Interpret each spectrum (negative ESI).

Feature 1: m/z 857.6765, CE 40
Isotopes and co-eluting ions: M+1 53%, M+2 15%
70-100%: 78.9575
30-70%: 797.6566
10-30%: 168.0423 [C4H11NO4P-]
Annotation?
Fragments are those of a sphingomyelin. Mass fits SM 42:2;O2, C47H93N2O6P, as [M+HCOO]-. RT 788 s.

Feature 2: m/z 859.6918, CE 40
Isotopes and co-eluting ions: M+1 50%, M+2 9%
70-100%: 78.9575, 799.6719 [C46H92N2O6P- loss of C2H4O2]
10-30%: 115.9194, 168.0422 [C4H11NO4P-]
0-10%: 158.9740
Annotation?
sphingomyelin; SM 42:1;O2; C47H95N2O6P; [M+HCOO]-. RT 841 s.

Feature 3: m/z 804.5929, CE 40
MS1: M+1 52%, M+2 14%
70-100%: 327.2333 [C22H31O2-]
30-70%: 78.9575, 283.2427 [C21H31-], 804.5928 [C47H83NO7P- precursor]
10-30%: 140.0105 [C6H4O4-•], 494.3613 [C25H53NO6P-]
0-10%: 59.0123, 90.9006, 127.0940, 186.1466, 229.1959 [C17H25-], 328.2371, 329.2484 [C22H33O2-], 357.2824, 433.3117 [C30H41O2-], 476.3502 [C25H51NO5P-], 744.5941, 769.2040
Annotation?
C47H83NO7P-; most likely C47H84NO7P as [M-H]-. No structure assigned. Likely class: Glycerophospholipids. RT 784 s.
Ranked candidates for C47H85NO7P [M-H]-: CCCCCCCCCC=CC=CC=CC=CC=CC=CC(=O)OC(CCOCCCCCCCCCCCCCCCC)COP(=O)(O)OCC[N+](C)(C)C, p=0.10 | something else, p=0.90

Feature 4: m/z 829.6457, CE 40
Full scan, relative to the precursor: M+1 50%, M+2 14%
70-100%: 78.9575
30-70%: 769.6251 [C44H86N2O6P- loss of C2H4O2]
10-30%: 168.0422 [C4H11NO4P-]
What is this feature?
Fragments are those of a sphingomyelin. Mass fits SM 40:2;O2, C45H89N2O6P, as [M+HCOO]-. RT 663 s.

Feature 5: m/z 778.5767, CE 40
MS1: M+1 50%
70-100%: 303.2330 [C20H31O2-]
10-30%: 78.9575, 492.3463 [C25H51NO6P-], 778.5779 [C45H81NO7P- precursor]
0-10%: 59.0123, 61.9867, 140.0104, 196.0371, 259.2433 [C19H31-], 295.3011, 474.3369
Which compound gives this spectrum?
C45H81NO7P-; most likely C45H82NO7P as [M-H]-. No structure assigned. Likely class: Glycerophospholipids. RT 788 s.

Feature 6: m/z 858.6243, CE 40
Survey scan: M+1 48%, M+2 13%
70-100%: 307.2643 [C20H35O2-]
30-70%: 283.2639 [C18H35O2-], 798.6035 [C45H85NO8P- loss of C2H4O2]
10-30%: 78.9575
0-10%: 115.9192, 168.0422, 219.9787, 279.2330 [C18H31O2-], 309.2790, 311.2965, 508.3407, 532.3403, 617.8405, 682.3419
Identity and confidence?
Head-group and chain ions give phosphatidylcholine: PC 18:0_20:2, C46H88NO8P, [M+HCOO]-. RT 692 s.

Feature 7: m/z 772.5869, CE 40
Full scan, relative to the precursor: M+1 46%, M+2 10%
70-100%: 309.2800 [C20H37O2-]
30-70%: 283.2642 [C18H35O2-]
10-30%: 78.9575, 772.5868 [C43H83NO8P- precursor]
0-10%: 140.0107, 196.0372, 480.3080
Annotation?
phosphatidylethanolamine; PE 18:0_20:1; C43H84NO8P; [M-H]-. RT 803 s.

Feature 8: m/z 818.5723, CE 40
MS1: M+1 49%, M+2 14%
70-100%: 311.2952 [C20H39O2-], 327.2335 [C22H31O2-]
30-70%: 818.5707 [C47H81NO8P- precursor]
10-30%: 59.0122, 78.9575, 140.0113 [C2H7NO4P-], 283.2436 [C21H31-]
0-10%: 59.0277, 122.9625, 130.1116, 196.0381 [C5H11NO5P-]
Best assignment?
PE 20:0_22:6, C47H82NO8P, [M-H]-; phosphatidylethanolamine by its class-specific fragments. RT 678 s.

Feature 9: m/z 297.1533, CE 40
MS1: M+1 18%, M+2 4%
70-100%: 297.1528 [C16H25O3S- precursor]
30-70%: 183.0114 [C8H7O3S- loss of C8H18]
0-10%: 62.9625, 79.9557, 184.0193, 197.0272 [C9H9O3S- loss of C7H16], 216.0087, 228.9895, 230.0257, 256.9847
Identity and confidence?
C16H25O3S-; most likely C16H26O3S as [M-H]-. No structure assigned. Likely class: Benzene and substituted derivatives. RT 859 s.
Ranked candidates for C16H26O3S [M-H]-: 4-decan-3-ylbenzenesulfonic acid, CCCCCCCC(CC)c1ccc(S(=O)(=O)O)cc1, p=0.19 | 4-decan-2-ylbenzenesulfonic acid, CCCCCCCCC(C)c1ccc(S(=O)(=O)O)cc1, p=0.07 | 4-decylbenzenesulfonic acid, CCCCCCCCCCc1ccc(S(=O)(=O)O)cc1, p=0.05 | 4-decan-5-ylbenzenesulfonic acid, CCCCCC(CCCC)c1ccc(S(=O)(=O)O)cc1, p=0.04 | C10-LAS, CCCCCCC(CCC)c1ccc(S(=O)(=O)O)cc1, p=0.04 | something else, p=0.61

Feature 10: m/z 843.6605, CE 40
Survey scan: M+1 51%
70-100%: 78.9575
30-70%: 783.6406 [C45H88N2O6P- loss of C2H4O2]
10-30%: 115.9195, 168.0421 [C4H11NO4P-]
0-10%: 158.9746
Which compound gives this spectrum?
Lipid: SM 41:2;O2 (C46H91N2O6P, [M+HCOO]-). Sum composition; the individual chains are not resolved. RT 765 s.

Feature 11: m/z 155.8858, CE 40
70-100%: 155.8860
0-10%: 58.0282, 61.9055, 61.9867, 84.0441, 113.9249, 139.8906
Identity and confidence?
Not annotated. RT 709 s.

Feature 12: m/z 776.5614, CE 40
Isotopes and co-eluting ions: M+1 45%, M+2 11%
70-100%: 329.2496 [C22H33O2-]
10-30%: 78.9575, 140.0108 [C2H7NO4P-], 285.2595 [C21H33-], 464.3146 [C23H47NO6P-], 776.5588 [C45H79NO7P- precursor]
0-10%: 59.0122, 100.0057, 267.2686 [C18H35O-], 446.3060
What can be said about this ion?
C45H79NO7P-; most likely C45H80NO7P as [M-H]-. No structure assigned. RT 698 s.

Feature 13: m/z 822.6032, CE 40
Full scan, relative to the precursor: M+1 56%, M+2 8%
70-100%: 303.2330 [C20H31O2-]
30-70%: 339.3276 [C22H43O2-]
10-30%: 78.9574, 822.5981 [C47H85NO8P- precursor]
0-10%: 61.9868, 97.0654 [C6H9O-], 122.8549, 140.0107 [C2H7NO4P-], 150.0829, 154.1042, 259.2428 [C19H31-], 301.7675, 357.3397, 361.9692, 397.7001, 568.0145
Which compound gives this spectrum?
Head-group and chain ions give phosphatidylethanolamine: PE 20:4_22:0, C47H86NO8P, [M-H]-. Double-bond positions are not determined. RT 810 s.

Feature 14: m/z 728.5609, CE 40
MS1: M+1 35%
70-100%: 309.2802 [C20H37O2-]
10-30%: 78.9575, 255.2330 [C16H31O2-], 281.2487 [C18H33O2-], 728.5601 [C41H79NO7P- precursor]
0-10%: 140.0112, 239.2388, 418.2729, 436.2828 [C21H43NO6P-]
Identity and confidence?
[M-H]- of PE O-36:2, C41H80NO7P. RT 782 s.

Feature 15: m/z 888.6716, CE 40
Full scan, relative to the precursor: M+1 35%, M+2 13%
70-100%: 337.3122, 828.6533
30-70%: 283.2652
10-30%: 70.0381, 78.9575, 176.9622, 179.2269, 253.3191, 255.2318 [C16H31O2-], 281.2484 [C18H33O2-], 309.2798 [C20H37O2-], 352.0003, 365.3432 [C24H45O2-], 415.7750, 603.4627
Identity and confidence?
Lipid: PC 40:1 (C48H94NO8P, [M+HCOO]-). RT 832 s.

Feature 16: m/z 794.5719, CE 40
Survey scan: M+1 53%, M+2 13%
70-100%: 303.2326 [C20H31O2-]
30-70%: 311.2962 [C20H39O2-]
10-30%: 78.9576, 794.5712 [C45H81NO8P- precursor]
0-10%: 88.9842, 140.0108 [C2H7NO4P-], 193.7753, 196.0370 [C5H11NO5P-], 205.0802, 362.2592, 508.3459
Best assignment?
Head-group and chain ions give phosphatidylethanolamine: PE 20:0_20:4, C45H82NO8P, [M-H]-. RT 717 s.

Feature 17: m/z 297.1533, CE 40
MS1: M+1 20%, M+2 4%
70-100%: 297.1527 [C16H25O3S- precursor]
30-70%: 183.0113 [C8H7O3S- loss of C8H18]
0-10%: 62.9625, 79.9556, 184.0194, 197.0270 [C9H9O3S- loss of C7H16], 198.0348, 216.0099, 228.9891, 256.9845, 276.9902
Annotation?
C16H25O3S-; most likely C16H26O3S as [M-H]-. No structure assigned. Likely class: Benzene and substituted derivatives. RT 905 s.
Ranked candidates for C16H26O3S [M-H]-: 4-decan-3-ylbenzenesulfonic acid, CCCCCCCC(CC)c1ccc(S(=O)(=O)O)cc1, p=0.19 | 4-decan-2-ylbenzenesulfonic acid, CCCCCCCCC(C)c1ccc(S(=O)(=O)O)cc1, p=0.07 | 4-decylbenzenesulfonic acid, CCCCCCCCCCc1ccc(S(=O)(=O)O)cc1, p=0.05 | 4-decan-5-ylbenzenesulfonic acid, CCCCCC(CCCC)c1ccc(S(=O)(=O)O)cc1, p=0.04 | C10-LAS, CCCCCCC(CCC)c1ccc(S(=O)(=O)O)cc1, p=0.04 | something else, p=0.61

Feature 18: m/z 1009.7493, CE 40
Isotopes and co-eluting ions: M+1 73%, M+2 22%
70-100%: 279.2330 [C18H31O2-], 281.2484 [C18H33O2-], 1009.7492 [C58H106O11P- precursor]
30-70%: 255.2334 [C16H31O2-]
0-10%: 78.9574, 104.0040, 115.9199, 142.9169, 152.9951 [C3H6O5P-], 217.1177, 239.2112, 298.3023, 391.2280, 415.2272 [C28H31O3-], 606.5351
Which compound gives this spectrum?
C58H106O11P-; most likely C58H107O11P as [M-H]-. No structure assigned. RT 857 s.
Ranked candidates for C58H107O11P [M-H]-: CCCCCC=CCC=CCCCCCCCC(=O)OC(COC(=O)CCCCCCCC=CCCCCCCCC)COP(=O)(O)OCC(CO)OC(=O)CCCCCCCCCCCCCCC, p=0.30 | CCCCCC=CCC=CCCCCCCCC(=O)OC(CO)COP(=O)(O)OCC(COC(=O)CCCCCCCCCCCCCCC)OC(=O)CCCCCCCC=CCCCCCCCC (in silico), p=0.07 | something else, p=0.63

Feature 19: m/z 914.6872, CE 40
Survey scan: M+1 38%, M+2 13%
70-100%: 279.2326 [C18H31O2-]
30-70%: 367.3596, 854.6644 [C49H93NO8P- loss of C2H4O2]
10-30%: 78.9575
0-10%: 96.0746, 251.0176 [C4H12O10P-], 482.4725 [C34H60N-], 542.1509, 592.4340 [C31H63NO7P-], 613.5296, 747.5251
Which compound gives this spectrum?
phosphatidylcholine; PC 18:2_24:0; C50H96NO8P; [M+HCOO]-. Chain lengths come from the fragments; sn-positions and double-bond positions are open. RT 844 s.

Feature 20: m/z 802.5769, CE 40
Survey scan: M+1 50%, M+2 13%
70-100%: 327.2335 [C22H31O2-]
30-70%: 78.9575, 283.2432 [C21H31-]
10-30%: 140.0108 [C2H7NO4P-], 492.3464, 802.5786 [C47H81NO7P- precursor]
0-10%: 59.0123, 163.0158, 196.0375 [C5H11NO5P-], 229.1963 [C17H25-], 295.3011 [C20H39O-], 474.3346 [C25H49NO5P-]
Annotation?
C47H81NO7P-; most likely C47H82NO7P as [M-H]-. No structure assigned. RT 762 s.

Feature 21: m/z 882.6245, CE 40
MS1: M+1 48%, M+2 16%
70-100%: 303.2332 [C20H31O2-]
30-70%: 311.2942, 822.6044
10-30%: 78.9574, 536.3781, 581.6779
0-10%: 88.9182, 147.0265, 687.0501, 697.5004 [C36H74O10P- loss of C13H15N]
Which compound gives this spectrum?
[M+HCOO]- of PC 20:0_20:4, C48H88NO8P (rule-based lipid annotation). RT 671 s.

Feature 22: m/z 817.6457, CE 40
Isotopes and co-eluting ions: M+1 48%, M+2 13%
70-100%: 78.9575
30-70%: 757.6251 [C43H86N2O6P- loss of C2H4O2]
10-30%: 168.0422 [C4H11NO4P-]
Annotation?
Fragments are those of a sphingomyelin. Mass fits SM 39:1;O2, C44H89N2O6P, as [M+HCOO]-. RT 727 s.

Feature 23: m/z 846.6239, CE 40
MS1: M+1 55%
70-100%: 281.2487 [C18H33O2-], 295.2652, 786.6003 [C44H85NO8P- loss of C2H4O2]
30-70%: 283.2654, 297.2802 [C19H37O2-]
10-30%: 78.9575, 111.9821, 309.2809, 370.4185, 381.8596
Annotation?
Level 3: PC 37:1 | C45H88NO8P | [M+HCOO]-. RT 743 s.

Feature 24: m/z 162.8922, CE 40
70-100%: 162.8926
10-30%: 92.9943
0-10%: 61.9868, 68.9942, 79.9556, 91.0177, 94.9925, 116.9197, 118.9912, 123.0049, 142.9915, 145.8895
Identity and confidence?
Unknown. RT 876 s.

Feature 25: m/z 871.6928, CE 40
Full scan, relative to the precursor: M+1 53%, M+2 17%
70-100%: 78.9575
30-70%: 811.6729
10-30%: 168.0422 [C4H11NO4P-]
0-10%: 61.9868, 115.9195, 122.9839, 158.9748, 359.1215, 733.6761
What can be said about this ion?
SM 43:2;O2, C48H95N2O6P, [M+HCOO]-; sphingomyelin by its class-specific fragments. RT 811 s.

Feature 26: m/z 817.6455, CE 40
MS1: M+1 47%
70-100%: 78.9576, 757.6238 [C43H86N2O6P- loss of C2H4O2]
10-30%: 168.0420 [C4H11NO4P-]
0-10%: 61.9868, 79.9664, 132.8842
What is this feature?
SM 39:1;O2, C44H89N2O6P, [M+HCOO]-; sphingomyelin by its class-specific fragments. RT 690 s.

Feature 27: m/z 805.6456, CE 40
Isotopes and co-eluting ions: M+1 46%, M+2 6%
70-100%: 78.9575
30-70%: 745.6248 [C42H86N2O6P- loss of C2H4O2]
10-30%: 168.0422 [C4H11NO4P-]
0-10%: 59.9101, 113.0575, 180.2177, 197.8236, 250.8818, 453.7016, 549.9425
Which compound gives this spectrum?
SM 38:0;O2, C43H89N2O6P, [M+HCOO]-; sphingomyelin by its class-specific fragments. Only the total of carbons and double bonds is known. RT 696 s.

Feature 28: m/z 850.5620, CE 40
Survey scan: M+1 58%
70-100%: 255.2337 [C16H31O2-], 327.2337 [C22H31O2-]
30-70%: 61.9867, 78.9575, 609.9763, 653.8786, 790.5414 [C45H77NO8P- loss of C2H4O2]
10-30%: 78.9533, 93.8712, 163.1855, 187.9069, 634.5930 [C44H76NO-], 677.7339
Annotation?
Fragments are those of a phosphatidylcholine. Mass fits PC 16:0_22:6, C46H80NO8P, as [M+HCOO]-. RT 689 s.

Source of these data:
Species: Mus musculus
Mass spectrometer: Thermo Q Exactive Plus Orbitrap
Material: heart
Method: negative ion mode, reversed phase C18
Treatment: transverse aortic constriction
Time: 8 weeks post-surgery
Genotype: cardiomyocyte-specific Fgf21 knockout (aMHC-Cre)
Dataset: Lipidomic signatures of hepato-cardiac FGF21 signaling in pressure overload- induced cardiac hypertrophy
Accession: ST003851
